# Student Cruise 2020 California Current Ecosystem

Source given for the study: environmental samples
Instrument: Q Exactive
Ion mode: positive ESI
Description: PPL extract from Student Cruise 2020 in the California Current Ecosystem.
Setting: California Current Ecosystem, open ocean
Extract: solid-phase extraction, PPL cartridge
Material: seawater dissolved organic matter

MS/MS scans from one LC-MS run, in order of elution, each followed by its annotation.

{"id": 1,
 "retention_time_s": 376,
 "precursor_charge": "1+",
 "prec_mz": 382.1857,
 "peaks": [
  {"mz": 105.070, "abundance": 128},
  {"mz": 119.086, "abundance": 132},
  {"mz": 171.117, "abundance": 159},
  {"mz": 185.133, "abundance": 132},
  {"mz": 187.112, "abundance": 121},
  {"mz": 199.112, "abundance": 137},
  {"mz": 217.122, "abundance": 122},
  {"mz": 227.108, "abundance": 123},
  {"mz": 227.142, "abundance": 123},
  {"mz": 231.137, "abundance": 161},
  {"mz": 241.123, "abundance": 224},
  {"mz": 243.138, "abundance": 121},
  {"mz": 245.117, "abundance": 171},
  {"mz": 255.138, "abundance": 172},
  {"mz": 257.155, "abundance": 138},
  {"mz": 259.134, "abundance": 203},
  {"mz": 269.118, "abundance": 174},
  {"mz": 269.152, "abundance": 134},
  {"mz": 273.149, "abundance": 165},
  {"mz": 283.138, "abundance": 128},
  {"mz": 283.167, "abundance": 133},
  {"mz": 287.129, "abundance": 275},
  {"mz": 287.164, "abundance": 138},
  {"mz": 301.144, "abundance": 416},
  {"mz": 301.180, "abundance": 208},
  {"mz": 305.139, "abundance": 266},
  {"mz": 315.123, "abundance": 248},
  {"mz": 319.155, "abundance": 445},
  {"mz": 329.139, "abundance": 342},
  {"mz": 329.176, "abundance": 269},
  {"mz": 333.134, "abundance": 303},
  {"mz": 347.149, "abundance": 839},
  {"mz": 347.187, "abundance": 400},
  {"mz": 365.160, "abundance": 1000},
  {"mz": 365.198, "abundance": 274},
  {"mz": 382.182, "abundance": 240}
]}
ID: Ion C19H28NO7+, likely [M+NH4]+ of C19H24O7; structure open. Confidence 0.94.
Peak formulas, by exact mass: 105.070: C8H9+ | 119.086: C9H11+ | 171.117: C13H15+ | 185.133: C14H17+ | 187.112: C13H15O+ | 199.112: C14H15O+ | 241.123: C16H17O2+ | 243.138: C16H19O2+ | 255.138: C17H19O2+ | 257.155: C17H21O2+ | 259.134: C16H19O3+ | 269.118: C17H17O3+ | 273.149: C17H21O3+ | 287.129: C17H19O4+ | 301.144: C18H21O4+ | 305.139: C17H21O5+ | 315.123: C18H19O5+ | 319.155: C18H23O5+ | 329.139: C19H21O5+ | 333.134: C18H21O6+ | 347.149: C19H23O6+ | 365.160: C19H25O7+

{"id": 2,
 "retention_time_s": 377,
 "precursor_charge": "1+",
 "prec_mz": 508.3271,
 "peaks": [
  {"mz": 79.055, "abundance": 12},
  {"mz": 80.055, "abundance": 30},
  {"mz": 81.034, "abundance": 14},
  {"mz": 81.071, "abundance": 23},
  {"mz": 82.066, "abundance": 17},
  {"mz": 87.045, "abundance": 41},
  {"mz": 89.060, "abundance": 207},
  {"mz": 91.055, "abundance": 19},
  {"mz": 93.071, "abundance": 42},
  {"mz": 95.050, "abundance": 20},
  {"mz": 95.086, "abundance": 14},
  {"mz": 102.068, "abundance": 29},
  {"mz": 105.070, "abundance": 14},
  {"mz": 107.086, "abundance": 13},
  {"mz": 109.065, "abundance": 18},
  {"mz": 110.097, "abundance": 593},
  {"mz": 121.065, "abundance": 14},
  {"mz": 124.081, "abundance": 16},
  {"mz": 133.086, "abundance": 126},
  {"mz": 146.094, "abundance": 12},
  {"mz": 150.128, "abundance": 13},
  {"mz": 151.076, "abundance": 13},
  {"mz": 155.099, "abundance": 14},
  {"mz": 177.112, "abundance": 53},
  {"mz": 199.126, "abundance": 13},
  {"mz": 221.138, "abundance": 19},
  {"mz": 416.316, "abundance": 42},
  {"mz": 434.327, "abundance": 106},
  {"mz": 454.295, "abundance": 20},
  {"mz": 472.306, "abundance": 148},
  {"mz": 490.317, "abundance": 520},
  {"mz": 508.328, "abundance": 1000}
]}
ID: Composition C28H46NO7+; not identified further. Confidence 0.99.
Peak formulas, by exact mass: 87.045: C4H7O2+ | 93.071: C7H9+ | 110.097: C7H12N+ | 416.316: C26H42NO3+ | 434.327: C26H44NO4+ | 472.306: C28H42NO5+ | 490.317: C28H44NO6+ | 508.328: C28H46NO7+ (precursor)

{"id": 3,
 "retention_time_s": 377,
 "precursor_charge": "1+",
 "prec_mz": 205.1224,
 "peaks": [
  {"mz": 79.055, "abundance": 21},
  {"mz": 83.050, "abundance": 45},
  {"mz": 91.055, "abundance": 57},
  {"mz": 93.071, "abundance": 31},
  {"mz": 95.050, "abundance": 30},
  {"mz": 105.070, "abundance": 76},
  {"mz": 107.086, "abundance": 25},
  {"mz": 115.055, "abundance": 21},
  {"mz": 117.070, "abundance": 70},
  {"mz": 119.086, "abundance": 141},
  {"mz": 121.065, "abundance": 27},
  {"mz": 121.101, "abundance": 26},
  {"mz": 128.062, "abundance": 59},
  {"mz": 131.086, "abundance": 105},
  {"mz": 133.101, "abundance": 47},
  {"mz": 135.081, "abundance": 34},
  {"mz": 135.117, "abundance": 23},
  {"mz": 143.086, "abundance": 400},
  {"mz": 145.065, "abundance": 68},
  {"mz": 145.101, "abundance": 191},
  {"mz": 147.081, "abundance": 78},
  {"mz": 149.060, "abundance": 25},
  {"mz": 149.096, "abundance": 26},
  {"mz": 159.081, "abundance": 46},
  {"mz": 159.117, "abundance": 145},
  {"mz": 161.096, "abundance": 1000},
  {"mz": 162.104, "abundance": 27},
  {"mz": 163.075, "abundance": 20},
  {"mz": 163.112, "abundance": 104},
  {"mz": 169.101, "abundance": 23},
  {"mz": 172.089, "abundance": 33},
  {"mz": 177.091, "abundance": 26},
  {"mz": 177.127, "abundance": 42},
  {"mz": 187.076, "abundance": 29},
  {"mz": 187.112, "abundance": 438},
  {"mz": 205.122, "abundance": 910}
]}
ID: Composition C13H17O2+; not identified further. Confidence 1.00.
Peak formulas, by exact mass: 83.050: C5H7O+ | 91.055: C7H7+ | 105.070: C8H9+ | 117.070: C9H9+ | 119.086: C9H11+ | 131.086: C10H11+ | 143.086: C11H11+ | 145.065: C10H9O+ | 147.081: C10H11O+ | 159.081: C11H11O+ | 159.117: C12H15+ | 161.096: C11H13O+ | 163.112: C11H15O+ | 177.127: C12H17O+ | 187.112: C13H15O+ | 205.122: C13H17O2+ (precursor)

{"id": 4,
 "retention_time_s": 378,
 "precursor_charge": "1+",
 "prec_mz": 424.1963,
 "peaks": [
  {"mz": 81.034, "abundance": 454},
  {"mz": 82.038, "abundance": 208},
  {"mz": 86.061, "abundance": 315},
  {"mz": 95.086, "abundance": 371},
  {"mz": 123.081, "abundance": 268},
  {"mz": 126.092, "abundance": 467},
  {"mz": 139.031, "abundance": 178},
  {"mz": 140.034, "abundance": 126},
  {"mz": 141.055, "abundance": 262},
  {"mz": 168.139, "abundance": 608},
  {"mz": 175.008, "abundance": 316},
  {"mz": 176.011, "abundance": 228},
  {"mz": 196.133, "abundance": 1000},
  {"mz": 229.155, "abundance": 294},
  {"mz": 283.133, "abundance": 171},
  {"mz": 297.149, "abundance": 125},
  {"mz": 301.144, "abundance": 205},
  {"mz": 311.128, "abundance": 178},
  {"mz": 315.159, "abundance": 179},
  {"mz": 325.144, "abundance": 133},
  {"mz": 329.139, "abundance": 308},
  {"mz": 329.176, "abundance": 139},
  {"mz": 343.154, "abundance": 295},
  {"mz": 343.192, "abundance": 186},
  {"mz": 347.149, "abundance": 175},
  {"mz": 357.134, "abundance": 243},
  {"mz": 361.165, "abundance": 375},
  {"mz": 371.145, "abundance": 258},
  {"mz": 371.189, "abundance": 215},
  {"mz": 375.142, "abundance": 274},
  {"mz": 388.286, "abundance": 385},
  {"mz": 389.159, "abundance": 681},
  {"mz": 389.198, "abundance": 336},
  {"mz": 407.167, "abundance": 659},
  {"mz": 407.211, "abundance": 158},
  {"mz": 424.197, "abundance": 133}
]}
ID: Composition C21H30NO8+; not identified further. Confidence 0.97.
Peak formulas, by exact mass: 81.034: C5H5O+ | 95.086: C7H11+ | 123.081: C8H11O+ | 141.055: C7H9O3+ | 168.139: C10H18NO+ | 196.133: C11H18NO2+ | 283.133: C18H19O3+ | 297.149: C19H21O3+ | 301.144: C18H21O4+ | 315.159: C19H23O4+ | 325.144: C20H21O4+ | 329.139: C19H21O5+ | 329.176: C20H25O4+ | 343.154: C20H23O5+ | 347.149: C19H23O6+ | 357.134: C20H21O6+ | 361.165: C20H25O6+ | 424.197: C21H30NO8+ (precursor)

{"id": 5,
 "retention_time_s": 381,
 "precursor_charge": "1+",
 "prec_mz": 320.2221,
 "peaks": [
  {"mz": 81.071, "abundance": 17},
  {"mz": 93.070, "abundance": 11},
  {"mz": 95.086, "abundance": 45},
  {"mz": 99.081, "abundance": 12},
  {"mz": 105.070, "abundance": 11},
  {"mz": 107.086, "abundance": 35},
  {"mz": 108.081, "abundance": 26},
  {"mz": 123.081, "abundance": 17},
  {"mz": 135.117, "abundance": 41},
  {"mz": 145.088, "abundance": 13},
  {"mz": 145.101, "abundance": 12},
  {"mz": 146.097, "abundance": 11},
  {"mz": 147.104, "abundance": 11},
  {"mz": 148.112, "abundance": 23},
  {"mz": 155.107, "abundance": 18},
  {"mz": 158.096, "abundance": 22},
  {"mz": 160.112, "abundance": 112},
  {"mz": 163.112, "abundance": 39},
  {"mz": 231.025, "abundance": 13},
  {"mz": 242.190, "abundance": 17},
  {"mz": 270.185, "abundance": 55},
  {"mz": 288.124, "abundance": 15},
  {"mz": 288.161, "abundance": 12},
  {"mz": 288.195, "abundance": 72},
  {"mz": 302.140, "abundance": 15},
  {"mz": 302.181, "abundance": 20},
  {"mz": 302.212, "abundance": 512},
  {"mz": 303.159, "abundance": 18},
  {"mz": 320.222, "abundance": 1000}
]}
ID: Ion C19H30NO3+, likely [M+H]+ of C19H29NO3; structure open. Confidence 0.86.
Peak formulas, by exact mass: 95.086: C7H11+ | 107.086: C8H11+ | 108.081: C7H10N+ | 135.117: C10H15+ | 148.112: C10H14N+ | 158.096: C11H12N+ | 160.112: C11H14N+ | 163.112: C11H15O+ | 270.185: C18H24NO+ | 302.212: C19H28NO2+ | 320.222: C19H30NO3+ (precursor)

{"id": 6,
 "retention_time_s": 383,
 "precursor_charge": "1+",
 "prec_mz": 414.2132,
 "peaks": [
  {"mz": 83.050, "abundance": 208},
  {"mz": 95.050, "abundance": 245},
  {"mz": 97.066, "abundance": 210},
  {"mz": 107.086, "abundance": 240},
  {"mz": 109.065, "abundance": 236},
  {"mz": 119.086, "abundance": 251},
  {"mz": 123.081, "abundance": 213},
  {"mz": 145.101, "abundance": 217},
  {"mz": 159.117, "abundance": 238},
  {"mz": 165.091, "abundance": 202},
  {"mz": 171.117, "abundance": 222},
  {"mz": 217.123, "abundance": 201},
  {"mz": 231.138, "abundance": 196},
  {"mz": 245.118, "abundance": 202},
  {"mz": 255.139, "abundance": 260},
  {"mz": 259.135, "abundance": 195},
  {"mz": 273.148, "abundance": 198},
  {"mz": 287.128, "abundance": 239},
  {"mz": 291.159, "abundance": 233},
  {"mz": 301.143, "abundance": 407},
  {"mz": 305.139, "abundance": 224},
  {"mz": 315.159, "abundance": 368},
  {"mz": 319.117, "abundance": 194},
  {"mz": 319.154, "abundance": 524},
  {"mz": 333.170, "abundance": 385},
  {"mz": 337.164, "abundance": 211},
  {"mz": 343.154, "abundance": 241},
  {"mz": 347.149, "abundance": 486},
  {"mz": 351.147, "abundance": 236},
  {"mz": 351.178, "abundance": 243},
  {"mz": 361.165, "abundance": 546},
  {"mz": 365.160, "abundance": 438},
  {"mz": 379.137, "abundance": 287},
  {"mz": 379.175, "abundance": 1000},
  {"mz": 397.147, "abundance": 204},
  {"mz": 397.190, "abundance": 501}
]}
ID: Ion C20H32NO8+, likely [M+NH4]+ of C20H28O8; structure open. Confidence 0.94.
Peak formulas, by exact mass: 83.050: C5H7O+ | 95.050: C6H7O+ | 97.066: C6H9O+ | 107.086: C8H11+ | 109.065: C7H9O+ | 119.086: C9H11+ | 123.081: C8H11O+ | 159.117: C12H15+ | 165.091: C10H13O2+ | 171.117: C13H15+ | 217.123: C14H17O2+ | 231.138: C15H19O2+ | 255.139: C17H19O2+ | 287.128: C17H19O4+ | 305.139: C17H21O5+ | 315.159: C19H23O4+ | 319.154: C18H23O5+ | 333.170: C19H25O5+ | 343.154: C20H23O5+ | 347.149: C19H23O6+ | 365.160: C19H25O7+ | 379.175: C20H27O7+

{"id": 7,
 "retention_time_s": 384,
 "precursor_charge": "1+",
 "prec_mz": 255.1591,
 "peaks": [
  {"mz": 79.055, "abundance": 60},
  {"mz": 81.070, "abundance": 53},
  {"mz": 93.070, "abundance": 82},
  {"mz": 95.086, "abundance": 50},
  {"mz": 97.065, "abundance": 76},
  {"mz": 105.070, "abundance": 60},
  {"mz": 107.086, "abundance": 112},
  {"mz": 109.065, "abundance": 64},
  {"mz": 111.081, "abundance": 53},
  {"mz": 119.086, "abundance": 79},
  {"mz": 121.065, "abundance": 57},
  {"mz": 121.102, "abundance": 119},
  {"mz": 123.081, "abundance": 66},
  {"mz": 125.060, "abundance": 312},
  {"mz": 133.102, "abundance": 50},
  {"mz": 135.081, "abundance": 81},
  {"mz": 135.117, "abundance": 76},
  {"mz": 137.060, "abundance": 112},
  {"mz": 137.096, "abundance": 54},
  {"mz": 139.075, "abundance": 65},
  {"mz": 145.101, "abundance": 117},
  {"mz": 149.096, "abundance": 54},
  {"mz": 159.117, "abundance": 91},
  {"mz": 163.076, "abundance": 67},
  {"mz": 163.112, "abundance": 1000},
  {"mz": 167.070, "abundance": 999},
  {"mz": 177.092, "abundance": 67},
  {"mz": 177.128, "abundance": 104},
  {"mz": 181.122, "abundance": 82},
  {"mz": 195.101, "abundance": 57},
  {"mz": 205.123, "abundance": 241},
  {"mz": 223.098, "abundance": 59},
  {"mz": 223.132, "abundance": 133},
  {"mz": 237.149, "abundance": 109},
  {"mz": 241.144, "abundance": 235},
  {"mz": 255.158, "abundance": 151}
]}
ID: Composition C14H23O4+; not identified further. Confidence 1.00.
Peak formulas, by exact mass: 79.055: C6H7+ | 81.070: C6H9+ | 93.070: C7H9+ | 95.086: C7H11+ | 97.065: C6H9O+ | 105.070: C8H9+ | 107.086: C8H11+ | 109.065: C7H9O+ | 111.081: C7H11O+ | 119.086: C9H11+ | 121.065: C8H9O+ | 121.102: C9H13+ | 123.081: C8H11O+ | 125.060: C7H9O2+ | 135.081: C9H11O+ | 135.117: C10H15+ | 137.060: C8H9O2+ | 137.096: C9H13O+ | 139.075: C8H11O2+ | 149.096: C10H13O+ | 159.117: C12H15+ | 163.112: C11H15O+ | 167.070: C9H11O3+ | 177.092: C11H13O2+ | 177.128: C12H17O+ | 181.122: C11H17O2+ | 205.123: C13H17O2+ | 237.149: C14H21O3+ | 241.144: C13H21O4+ | 255.158: C14H23O4+ (precursor)

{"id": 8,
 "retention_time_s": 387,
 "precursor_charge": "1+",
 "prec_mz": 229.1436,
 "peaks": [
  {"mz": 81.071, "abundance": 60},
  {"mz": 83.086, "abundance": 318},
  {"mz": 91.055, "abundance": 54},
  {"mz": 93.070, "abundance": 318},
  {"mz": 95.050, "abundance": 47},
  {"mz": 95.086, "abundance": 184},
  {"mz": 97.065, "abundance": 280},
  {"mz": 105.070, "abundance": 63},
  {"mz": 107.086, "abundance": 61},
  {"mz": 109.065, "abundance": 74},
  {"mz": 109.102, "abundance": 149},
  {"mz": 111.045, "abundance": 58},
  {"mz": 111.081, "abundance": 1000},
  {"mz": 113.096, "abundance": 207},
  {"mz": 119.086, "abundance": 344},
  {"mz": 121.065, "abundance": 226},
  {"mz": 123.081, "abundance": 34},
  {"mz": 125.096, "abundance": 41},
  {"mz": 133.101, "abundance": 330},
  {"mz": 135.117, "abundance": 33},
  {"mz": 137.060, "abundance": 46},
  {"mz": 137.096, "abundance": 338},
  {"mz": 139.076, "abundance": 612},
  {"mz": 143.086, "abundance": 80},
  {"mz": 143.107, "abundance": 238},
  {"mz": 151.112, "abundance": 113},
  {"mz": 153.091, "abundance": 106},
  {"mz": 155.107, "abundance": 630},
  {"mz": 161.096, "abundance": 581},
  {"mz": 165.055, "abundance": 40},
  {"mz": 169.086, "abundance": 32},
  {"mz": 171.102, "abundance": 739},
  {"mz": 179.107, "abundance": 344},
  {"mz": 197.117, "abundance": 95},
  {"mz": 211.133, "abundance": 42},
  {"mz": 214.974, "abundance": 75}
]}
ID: Ion C12H21O4+, likely [M+H]+ of C12H20O4; structure open. Confidence 0.90.
Peak formulas, by exact mass: 81.071: C6H9+ | 83.086: C6H11+ | 91.055: C7H7+ | 93.070: C7H9+ | 95.050: C6H7O+ | 95.086: C7H11+ | 97.065: C6H9O+ | 105.070: C8H9+ | 107.086: C8H11+ | 109.065: C7H9O+ | 109.102: C8H13+ | 111.045: C6H7O2+ | 111.081: C7H11O+ | 113.096: C7H13O+ | 119.086: C9H11+ | 121.065: C8H9O+ | 125.096: C8H13O+ | 137.096: C9H13O+ | 139.076: C8H11O2+ | 143.086: C11H11+ | 143.107: C8H15O2+ | 151.112: C10H15O+ | 153.091: C9H13O2+ | 155.107: C9H15O2+ | 161.096: C11H13O+ | 171.102: C9H15O3+ | 179.107: C11H15O2+ | 197.117: C11H17O3+ | 211.133: C12H19O3+

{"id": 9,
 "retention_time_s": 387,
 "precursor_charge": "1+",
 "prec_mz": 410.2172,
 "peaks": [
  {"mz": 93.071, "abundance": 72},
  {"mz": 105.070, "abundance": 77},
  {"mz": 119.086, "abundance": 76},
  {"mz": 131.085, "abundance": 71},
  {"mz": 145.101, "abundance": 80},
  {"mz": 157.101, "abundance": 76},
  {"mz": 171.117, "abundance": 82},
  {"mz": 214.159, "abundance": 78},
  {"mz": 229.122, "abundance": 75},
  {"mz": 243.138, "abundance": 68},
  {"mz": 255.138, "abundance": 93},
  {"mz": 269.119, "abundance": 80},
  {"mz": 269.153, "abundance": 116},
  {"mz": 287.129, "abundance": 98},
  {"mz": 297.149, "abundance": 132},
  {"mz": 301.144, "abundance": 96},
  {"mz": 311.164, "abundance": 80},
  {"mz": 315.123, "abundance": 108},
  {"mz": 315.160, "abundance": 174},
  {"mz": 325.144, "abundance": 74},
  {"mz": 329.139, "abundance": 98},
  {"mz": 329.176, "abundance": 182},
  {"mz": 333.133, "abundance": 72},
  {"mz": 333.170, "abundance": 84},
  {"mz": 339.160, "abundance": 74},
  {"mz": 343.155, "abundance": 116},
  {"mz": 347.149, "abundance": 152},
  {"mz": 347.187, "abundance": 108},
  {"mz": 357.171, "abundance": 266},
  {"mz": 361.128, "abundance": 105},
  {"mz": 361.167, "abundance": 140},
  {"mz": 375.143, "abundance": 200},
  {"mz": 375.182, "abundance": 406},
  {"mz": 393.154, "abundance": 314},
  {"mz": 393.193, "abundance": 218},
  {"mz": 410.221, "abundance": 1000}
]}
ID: Ion C21H32NO7+, likely [M+NH4]+ of C21H28O7; structure open. Confidence 0.96.
Peak formulas, by exact mass: 93.071: C7H9+ | 105.070: C8H9+ | 119.086: C9H11+ | 131.085: C10H11+ | 157.101: C12H13+ | 171.117: C13H15+ | 214.159: C15H20N+ | 229.122: C15H17O2+ | 297.149: C19H21O3+ | 301.144: C18H21O4+ | 311.164: C20H23O3+ | 315.123: C18H19O5+ | 315.160: C19H23O4+ | 325.144: C20H21O4+ | 329.139: C19H21O5+ | 329.176: C20H25O4+ | 333.170: C19H25O5+ | 339.160: C21H23O4+ | 343.155: C20H23O5+ | 347.149: C19H23O6+ | 347.187: C20H27O5+ | 357.171: C21H25O5+ | 361.167: C20H25O6+ | 375.182: C21H27O6+ | 393.193: C21H29O7+ | 410.221: C21H32NO7+ (precursor)

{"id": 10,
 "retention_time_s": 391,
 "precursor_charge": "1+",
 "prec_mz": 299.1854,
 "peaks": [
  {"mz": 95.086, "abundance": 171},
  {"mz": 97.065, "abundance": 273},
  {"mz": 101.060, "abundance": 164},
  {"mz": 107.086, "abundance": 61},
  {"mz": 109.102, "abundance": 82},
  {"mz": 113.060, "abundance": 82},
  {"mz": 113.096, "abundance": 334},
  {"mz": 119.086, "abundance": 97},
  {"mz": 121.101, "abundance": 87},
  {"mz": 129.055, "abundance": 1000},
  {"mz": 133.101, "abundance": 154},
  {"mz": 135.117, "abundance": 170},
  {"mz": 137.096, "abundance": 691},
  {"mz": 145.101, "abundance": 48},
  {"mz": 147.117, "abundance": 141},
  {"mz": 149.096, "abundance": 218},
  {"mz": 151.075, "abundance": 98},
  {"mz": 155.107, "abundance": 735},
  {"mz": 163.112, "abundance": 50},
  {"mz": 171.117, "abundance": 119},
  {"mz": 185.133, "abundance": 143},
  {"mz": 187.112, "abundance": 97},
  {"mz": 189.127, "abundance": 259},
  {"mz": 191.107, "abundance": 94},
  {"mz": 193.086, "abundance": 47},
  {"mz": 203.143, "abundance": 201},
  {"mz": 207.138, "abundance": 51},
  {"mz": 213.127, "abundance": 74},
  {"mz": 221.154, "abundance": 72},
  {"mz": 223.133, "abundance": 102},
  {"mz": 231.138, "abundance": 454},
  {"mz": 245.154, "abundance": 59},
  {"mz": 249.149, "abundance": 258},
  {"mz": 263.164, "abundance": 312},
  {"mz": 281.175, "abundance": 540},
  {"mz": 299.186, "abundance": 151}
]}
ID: Composition C16H27O5+; not identified further. Confidence 1.00.
Peak formulas, by exact mass: 95.086: C7H11+ | 97.065: C6H9O+ | 101.060: C5H9O2+ | 107.086: C8H11+ | 109.102: C8H13+ | 113.060: C6H9O2+ | 113.096: C7H13O+ | 119.086: C9H11+ | 121.101: C9H13+ | 129.055: C6H9O3+ | 135.117: C10H15+ | 137.096: C9H13O+ | 147.117: C11H15+ | 149.096: C10H13O+ | 151.075: C9H11O2+ | 155.107: C9H15O2+ | 163.112: C11H15O+ | 171.117: C13H15+ | 185.133: C14H17+ | 187.112: C13H15O+ | 189.127: C13H17O+ | 203.143: C14H19O+ | 207.138: C13H19O2+ | 213.127: C15H17O+ | 221.154: C14H21O2+ | 223.133: C13H19O3+ | 231.138: C15H19O2+ | 245.154: C16H21O2+ | 249.149: C15H21O3+ | 263.164: C16H23O3+ | 299.186: C16H27O5+ (precursor)

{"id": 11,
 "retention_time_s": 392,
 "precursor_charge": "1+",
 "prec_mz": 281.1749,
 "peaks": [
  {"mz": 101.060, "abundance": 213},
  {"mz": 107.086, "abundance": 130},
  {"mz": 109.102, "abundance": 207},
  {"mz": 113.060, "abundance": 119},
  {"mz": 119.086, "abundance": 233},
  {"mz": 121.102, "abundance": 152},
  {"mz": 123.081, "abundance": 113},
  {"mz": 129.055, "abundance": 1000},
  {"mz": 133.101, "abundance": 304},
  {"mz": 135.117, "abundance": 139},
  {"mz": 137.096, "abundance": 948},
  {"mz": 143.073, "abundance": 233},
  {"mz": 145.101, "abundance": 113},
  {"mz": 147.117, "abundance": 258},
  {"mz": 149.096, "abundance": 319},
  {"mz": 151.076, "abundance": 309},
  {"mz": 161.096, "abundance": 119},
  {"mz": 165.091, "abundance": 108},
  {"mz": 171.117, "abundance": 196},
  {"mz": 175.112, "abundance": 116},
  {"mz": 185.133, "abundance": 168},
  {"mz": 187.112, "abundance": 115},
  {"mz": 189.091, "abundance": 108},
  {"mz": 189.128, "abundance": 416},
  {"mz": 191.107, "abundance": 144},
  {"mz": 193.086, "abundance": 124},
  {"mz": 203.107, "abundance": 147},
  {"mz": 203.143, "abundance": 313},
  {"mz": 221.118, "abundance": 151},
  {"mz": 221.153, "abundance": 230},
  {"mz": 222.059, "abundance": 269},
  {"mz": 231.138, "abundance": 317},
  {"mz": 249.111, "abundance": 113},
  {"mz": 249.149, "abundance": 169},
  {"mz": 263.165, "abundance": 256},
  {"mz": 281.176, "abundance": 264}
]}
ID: Composition C16H25O4+; not identified further. Confidence 1.00.
Peak formulas, by exact mass: 101.060: C5H9O2+ | 107.086: C8H11+ | 109.102: C8H13+ | 113.060: C6H9O2+ | 119.086: C9H11+ | 121.102: C9H13+ | 123.081: C8H11O+ | 129.055: C6H9O3+ | 135.117: C10H15+ | 137.096: C9H13O+ | 147.117: C11H15+ | 149.096: C10H13O+ | 151.076: C9H11O2+ | 161.096: C11H13O+ | 165.091: C10H13O2+ | 171.117: C13H15+ | 175.112: C12H15O+ | 185.133: C14H17+ | 187.112: C13H15O+ | 189.128: C13H17O+ | 191.107: C12H15O2+ | 193.086: C11H13O3+ | 203.107: C13H15O2+ | 203.143: C14H19O+ | 221.118: C13H17O3+ | 231.138: C15H19O2+ | 249.149: C15H21O3+ | 263.165: C16H23O3+ | 281.176: C16H25O4+ (precursor)

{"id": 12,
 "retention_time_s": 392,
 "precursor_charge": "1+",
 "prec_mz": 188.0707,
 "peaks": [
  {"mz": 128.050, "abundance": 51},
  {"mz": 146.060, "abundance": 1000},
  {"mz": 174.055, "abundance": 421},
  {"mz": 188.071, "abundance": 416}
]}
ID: Composition C11H10NO2+; not identified further. Confidence 1.00.
Peak formulas, by exact mass: 128.050: C9H6N+ | 146.060: C9H8NO+ | 174.055: C10H8NO2+ | 188.071: C11H10NO2+ (precursor)
